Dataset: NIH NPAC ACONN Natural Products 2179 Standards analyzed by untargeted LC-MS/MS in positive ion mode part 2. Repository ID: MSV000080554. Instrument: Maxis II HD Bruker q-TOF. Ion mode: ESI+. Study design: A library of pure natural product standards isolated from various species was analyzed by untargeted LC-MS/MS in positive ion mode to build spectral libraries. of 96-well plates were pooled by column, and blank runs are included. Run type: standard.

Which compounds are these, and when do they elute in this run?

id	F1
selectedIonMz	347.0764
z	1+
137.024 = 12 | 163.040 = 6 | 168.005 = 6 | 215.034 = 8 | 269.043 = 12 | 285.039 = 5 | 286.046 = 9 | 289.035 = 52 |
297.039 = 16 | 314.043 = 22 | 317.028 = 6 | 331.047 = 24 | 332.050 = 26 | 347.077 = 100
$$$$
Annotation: [M+H]+ of C17H14O8: Axillarin, COc1c(O)cc2oc(-c3ccc(O)c(O)c3)c(OC)c(=O)c2c1O, or an isomer much like it. RT 2.8 min.
Candidates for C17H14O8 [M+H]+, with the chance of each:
  Axillarin, COc1c(O)cc2oc(-c3ccc(O)c(O)c3)c(OC)c(=O)c2c1O (0.27)
  none of these (0.73)

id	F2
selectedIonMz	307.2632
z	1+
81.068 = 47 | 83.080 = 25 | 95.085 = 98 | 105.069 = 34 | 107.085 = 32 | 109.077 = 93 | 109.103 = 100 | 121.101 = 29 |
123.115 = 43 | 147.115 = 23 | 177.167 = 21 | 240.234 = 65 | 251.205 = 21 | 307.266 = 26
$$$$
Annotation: The ion is C20H35O2+. RT 4.0 min.

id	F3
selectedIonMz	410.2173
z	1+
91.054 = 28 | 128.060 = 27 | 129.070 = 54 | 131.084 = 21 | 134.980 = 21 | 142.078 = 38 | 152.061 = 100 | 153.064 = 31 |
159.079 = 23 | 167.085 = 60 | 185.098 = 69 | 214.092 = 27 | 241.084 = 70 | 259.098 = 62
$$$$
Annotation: The ion is C21H32NO7+. Class: Prenol lipids. RT 3.0 min.

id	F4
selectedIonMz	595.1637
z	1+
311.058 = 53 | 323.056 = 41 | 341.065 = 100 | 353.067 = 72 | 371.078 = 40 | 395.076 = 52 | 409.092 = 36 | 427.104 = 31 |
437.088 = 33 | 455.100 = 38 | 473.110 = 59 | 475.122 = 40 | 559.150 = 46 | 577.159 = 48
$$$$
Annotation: The ion is C27H31O15+. RT 2.1 min.

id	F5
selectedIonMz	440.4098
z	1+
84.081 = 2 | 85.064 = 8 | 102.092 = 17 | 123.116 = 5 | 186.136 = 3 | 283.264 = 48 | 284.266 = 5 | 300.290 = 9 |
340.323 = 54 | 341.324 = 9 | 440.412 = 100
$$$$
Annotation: Ion C27H54NO3+, likely [M+H]+ of C27H53NO3; structure open. RT 4.1 min.
Candidates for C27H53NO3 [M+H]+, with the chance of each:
  CCCCCCCCCCCCCCCC(=O)OCCN1C(C)(C)CC(O)CC1(C)C (in silico) (0.20)
  none of these (0.80)

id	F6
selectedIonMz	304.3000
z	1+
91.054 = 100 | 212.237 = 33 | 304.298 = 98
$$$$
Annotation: [M]+ of C21H38N: Benzododecinium, CCCCCCCCCCCC[N+](C)(C)Cc1ccccc1, or an isomer much like it. Class: Benzene and substituted derivatives. RT 7.8 min.
Candidates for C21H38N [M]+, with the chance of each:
  Benzododecinium, CCCCCCCCCCCC[N+](C)(C)Cc1ccccc1 (0.48)
  none of these (0.52)
